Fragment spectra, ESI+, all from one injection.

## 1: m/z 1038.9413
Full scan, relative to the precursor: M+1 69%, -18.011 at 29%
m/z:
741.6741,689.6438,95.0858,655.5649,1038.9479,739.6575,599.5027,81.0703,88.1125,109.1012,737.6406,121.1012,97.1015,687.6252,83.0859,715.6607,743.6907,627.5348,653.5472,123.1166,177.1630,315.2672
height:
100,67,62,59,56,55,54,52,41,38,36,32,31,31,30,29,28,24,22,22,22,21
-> Assigned ions: 741.6741 C49H89O4+, 689.6438 C45H85O4+, 95.0858 C7H11+. Ion formula C67H124NO6+; adduct and structure open. Likely class: Glycerolipids. tR 17.7 min. Collision energy 25.

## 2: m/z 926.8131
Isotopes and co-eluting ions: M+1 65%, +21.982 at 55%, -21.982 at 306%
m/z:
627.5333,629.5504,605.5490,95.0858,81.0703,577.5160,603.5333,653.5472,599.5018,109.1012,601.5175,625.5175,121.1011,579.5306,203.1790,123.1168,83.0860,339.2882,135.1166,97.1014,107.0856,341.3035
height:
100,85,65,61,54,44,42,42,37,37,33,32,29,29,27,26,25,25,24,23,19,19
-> Lipid: TG 56:5 (C59H104O6, [M+NH4]+). tR 17.8 min. Collision energy 25.

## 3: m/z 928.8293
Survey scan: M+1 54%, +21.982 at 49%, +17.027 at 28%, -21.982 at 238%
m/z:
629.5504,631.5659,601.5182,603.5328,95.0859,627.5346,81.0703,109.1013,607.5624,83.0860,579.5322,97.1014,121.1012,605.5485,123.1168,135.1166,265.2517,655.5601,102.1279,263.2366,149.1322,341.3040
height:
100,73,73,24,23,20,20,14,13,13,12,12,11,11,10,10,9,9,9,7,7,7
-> Lipid: TG 56:4 (C59H106O6, [M+NH4]+). tR 17.9 min. Collision energy 25.

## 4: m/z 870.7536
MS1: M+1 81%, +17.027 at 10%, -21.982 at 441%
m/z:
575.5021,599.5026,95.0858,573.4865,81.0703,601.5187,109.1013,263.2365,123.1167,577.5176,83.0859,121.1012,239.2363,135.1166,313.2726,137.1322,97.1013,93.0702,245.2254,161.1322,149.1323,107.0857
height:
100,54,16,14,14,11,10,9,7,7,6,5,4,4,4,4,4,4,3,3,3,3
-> Best ion formula, uncertain: C55H100NO6+. tR 17.9 min. Collision energy 25.

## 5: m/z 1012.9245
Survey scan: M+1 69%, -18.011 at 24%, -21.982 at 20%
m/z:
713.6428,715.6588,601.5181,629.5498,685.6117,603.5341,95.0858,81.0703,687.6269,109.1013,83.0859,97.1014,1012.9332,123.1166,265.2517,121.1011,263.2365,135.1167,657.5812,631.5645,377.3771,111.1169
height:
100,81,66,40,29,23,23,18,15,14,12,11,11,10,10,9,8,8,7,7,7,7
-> triacylglycerol; TG 62:4; C65H118O6; [M+NH4]+. tR 17.6 min. Collision energy 25.

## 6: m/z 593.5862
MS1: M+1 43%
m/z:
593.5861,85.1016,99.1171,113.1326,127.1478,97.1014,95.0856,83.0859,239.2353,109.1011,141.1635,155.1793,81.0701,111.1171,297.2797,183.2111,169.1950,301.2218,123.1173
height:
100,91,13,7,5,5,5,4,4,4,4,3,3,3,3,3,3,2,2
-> Level 4: C39H77O3+. tR 17.7 min. Collision energy 25.

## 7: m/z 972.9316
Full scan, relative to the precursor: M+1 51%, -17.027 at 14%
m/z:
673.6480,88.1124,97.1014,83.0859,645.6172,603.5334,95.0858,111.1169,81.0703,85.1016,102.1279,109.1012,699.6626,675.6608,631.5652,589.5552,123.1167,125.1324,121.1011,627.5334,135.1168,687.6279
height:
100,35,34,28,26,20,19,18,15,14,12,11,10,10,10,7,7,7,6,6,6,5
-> Fragment formulas: 673.6480 C45H85O3+, 97.1014 C7H13+, 88.1124 C5H14N+. Formula only (level 4): ion C63H122NO5+; adduct uncertain. tR 17.9 min. Collision energy 25.

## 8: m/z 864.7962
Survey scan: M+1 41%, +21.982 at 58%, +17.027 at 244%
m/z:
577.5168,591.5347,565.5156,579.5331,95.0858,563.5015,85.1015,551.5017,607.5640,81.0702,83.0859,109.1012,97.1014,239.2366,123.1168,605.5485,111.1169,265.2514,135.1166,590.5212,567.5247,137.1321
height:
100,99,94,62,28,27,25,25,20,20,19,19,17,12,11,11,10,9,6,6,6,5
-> triacylglycerol; TG 51:1; C54H102O6; [M+NH4]+. Sum composition; the individual chains are not resolved. tR 17.7 min. Collision energy 25.

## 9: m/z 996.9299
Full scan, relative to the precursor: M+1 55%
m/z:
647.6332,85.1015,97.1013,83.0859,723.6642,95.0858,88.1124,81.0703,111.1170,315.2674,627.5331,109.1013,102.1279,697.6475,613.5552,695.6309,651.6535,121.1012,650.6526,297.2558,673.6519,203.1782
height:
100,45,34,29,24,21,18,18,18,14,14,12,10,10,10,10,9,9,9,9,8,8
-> Ion formula C65H122NO5+; adduct and structure open. Another ion of the same compound would help confirm this. tR 17.8 min. Collision energy 25.

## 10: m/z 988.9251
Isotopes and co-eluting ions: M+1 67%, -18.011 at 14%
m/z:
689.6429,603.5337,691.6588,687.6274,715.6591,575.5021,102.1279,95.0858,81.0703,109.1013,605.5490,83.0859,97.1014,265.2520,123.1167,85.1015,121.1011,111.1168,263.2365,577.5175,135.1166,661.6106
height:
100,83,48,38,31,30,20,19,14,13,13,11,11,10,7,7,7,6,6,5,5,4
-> Ion formula C63H122NO6+; adduct and structure open. Likely class: Glycerolipids. tR 17.8 min. Collision energy 25.

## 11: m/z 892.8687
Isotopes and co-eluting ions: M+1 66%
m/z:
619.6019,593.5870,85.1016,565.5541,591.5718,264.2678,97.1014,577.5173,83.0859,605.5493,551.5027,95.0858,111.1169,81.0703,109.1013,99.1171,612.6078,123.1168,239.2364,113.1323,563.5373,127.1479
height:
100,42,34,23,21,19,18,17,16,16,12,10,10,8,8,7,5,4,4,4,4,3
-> Level 3: C57H110O5 | [M+NH4]+ | TG O-54:1 or isomer. Belongs to ether triacylglycerol. tR 17.7 min. Collision energy 25.

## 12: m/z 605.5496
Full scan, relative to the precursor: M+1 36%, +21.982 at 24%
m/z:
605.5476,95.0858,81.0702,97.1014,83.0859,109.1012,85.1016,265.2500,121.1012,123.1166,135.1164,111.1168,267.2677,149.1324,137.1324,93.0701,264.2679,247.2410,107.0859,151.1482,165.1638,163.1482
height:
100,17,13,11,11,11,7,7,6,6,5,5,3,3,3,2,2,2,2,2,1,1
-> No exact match. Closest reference: DG 34:1 ([M+H-H2O]+ 577.5190), shifted by +28.0313 (+C2H4). That gives C39H73O4+. Likely change: C2H4 more (chain two carbons longer, or two methyls). The scaffold is a hypothesis. tR 17.9 min. Collision energy 25.

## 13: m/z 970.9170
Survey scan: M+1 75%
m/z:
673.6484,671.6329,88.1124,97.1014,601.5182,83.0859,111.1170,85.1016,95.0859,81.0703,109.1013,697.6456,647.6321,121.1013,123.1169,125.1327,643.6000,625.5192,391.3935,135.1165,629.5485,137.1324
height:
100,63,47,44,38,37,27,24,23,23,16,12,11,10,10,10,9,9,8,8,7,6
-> Peaks explained: 673.6484 C45H85O3+, 671.6329 C45H83O3+. Level 4: C63H120NO5+. tR 17.7 min. Collision energy 25.

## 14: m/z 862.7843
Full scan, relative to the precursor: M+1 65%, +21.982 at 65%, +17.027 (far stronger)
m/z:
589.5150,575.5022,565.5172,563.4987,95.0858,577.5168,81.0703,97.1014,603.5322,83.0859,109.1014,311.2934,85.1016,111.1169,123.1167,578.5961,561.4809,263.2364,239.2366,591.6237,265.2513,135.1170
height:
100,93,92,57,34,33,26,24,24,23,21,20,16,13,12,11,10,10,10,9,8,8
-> Fragment formulas: 575.5022 C37H67O4+, 109.1014 C8H13+, 97.1014 C7H13+, 95.0858 C7H11+, 83.0859 C6H11+, 81.0703 C6H9+. [M+NH4]+ of TG 51:2, C54H100O6 (rule-based lipid annotation). tR 17.9 min. Collision energy 25.

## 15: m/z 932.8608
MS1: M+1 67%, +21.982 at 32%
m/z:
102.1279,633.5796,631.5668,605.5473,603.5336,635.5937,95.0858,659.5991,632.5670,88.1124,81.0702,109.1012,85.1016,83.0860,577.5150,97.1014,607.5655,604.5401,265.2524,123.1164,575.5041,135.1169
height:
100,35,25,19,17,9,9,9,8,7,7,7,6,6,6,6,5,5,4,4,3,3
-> Main product ions: 631.5668 C41H75O4+, 603.5336 C39H71O4+, 95.0858 C7H11+. Ion formula C59H114NO6+; adduct and structure open. Likely class: Glycerolipids. tR 17.9 min. Collision energy 25.

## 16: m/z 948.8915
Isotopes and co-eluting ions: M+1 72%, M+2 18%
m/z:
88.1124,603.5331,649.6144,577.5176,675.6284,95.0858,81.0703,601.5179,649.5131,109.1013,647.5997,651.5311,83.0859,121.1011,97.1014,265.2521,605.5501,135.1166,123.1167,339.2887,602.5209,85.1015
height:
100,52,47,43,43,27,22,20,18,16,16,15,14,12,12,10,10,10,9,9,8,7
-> Ion formula C60H118NO6+; adduct and structure open. Likely class: Glycerolipids. tR 17.8 min. Collision energy 25.

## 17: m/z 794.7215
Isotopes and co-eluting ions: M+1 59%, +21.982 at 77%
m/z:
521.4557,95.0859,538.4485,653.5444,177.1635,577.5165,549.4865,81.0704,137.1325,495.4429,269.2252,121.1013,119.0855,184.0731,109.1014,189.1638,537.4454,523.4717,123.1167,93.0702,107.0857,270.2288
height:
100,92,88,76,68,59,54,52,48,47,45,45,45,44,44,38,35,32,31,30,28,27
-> Level 4: C49H96NO6+. tR 17.8 min. Collision energy 25.

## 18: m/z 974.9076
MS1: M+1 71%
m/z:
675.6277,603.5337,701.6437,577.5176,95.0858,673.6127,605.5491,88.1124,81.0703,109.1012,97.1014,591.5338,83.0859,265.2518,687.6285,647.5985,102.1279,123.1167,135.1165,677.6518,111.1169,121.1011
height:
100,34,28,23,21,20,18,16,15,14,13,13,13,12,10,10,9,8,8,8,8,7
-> Ion formula C62H120NO6+; adduct and structure open. Likely class: Glycerolipids. tR 17.7 min. Collision energy 25.

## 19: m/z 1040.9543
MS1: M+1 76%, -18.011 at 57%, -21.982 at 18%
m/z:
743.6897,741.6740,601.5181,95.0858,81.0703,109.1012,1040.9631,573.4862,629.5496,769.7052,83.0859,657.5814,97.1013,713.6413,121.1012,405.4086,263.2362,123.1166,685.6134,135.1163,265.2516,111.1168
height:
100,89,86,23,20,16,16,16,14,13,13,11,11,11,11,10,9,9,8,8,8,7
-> Best ion formula, uncertain: C67H126NO6+. tR 17.8 min. Collision energy 25.

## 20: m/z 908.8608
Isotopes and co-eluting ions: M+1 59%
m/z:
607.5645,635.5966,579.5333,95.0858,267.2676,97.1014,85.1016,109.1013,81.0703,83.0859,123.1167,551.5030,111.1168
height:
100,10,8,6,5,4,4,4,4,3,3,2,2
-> triacylglycerol; TG 54:0; C57H110O6; [M+NH4]+. tR 17.6 min. Collision energy 25.

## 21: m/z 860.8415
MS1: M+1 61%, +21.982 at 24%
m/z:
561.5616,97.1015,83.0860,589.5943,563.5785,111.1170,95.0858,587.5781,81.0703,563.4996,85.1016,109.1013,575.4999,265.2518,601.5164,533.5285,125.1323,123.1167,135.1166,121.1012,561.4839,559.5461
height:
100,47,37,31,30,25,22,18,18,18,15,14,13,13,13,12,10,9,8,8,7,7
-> Best ion formula, uncertain: C56H110NO4+. tR 17.7 min. Collision energy 25.

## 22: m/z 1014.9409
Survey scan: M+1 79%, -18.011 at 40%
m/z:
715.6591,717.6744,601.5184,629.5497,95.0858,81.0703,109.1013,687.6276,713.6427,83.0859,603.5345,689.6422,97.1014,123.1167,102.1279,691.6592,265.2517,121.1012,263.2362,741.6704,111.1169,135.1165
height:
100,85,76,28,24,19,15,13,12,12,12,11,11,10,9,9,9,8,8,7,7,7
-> Assigned ions: 717.6744 C47H89O4+, 715.6591 C47H87O4+, 629.5497 C41H73O4+, 601.5184 C39H69O4+. Lipid: TG 62:3 (C65H120O6, [M+NH4]+). tR 17.9 min. Collision energy 25.

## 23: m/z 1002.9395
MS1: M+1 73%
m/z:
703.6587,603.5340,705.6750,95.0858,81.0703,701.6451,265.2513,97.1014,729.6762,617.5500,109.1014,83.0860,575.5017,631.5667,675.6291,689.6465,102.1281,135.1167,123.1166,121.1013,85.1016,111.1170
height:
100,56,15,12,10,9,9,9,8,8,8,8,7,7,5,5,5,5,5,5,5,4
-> Level 3: TG 61:2 | C64H120O6 | [M+NH4]+. tR 17.9 min. Collision energy 25.

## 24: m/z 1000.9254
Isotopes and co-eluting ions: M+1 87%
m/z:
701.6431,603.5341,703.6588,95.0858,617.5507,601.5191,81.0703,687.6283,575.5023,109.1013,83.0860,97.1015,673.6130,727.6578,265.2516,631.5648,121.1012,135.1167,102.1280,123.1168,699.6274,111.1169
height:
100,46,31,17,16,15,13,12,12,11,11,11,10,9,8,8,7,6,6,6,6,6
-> [M+NH4]+ of TG 61:3, C64H118O6 (rule-based lipid annotation). tR 17.7 min. Collision energy 25.

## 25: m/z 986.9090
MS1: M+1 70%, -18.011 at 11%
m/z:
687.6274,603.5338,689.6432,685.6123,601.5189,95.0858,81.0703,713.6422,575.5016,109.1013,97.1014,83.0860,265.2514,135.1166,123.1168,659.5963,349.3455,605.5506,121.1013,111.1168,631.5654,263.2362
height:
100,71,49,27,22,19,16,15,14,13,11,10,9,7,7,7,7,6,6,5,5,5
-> Lipid: TG 60:3 (C63H116O6, [M+NH4]+). tR 17.6 min. Collision energy 25.

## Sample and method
Instrument: Thermo Q Exactive Plus Orbitrap
Run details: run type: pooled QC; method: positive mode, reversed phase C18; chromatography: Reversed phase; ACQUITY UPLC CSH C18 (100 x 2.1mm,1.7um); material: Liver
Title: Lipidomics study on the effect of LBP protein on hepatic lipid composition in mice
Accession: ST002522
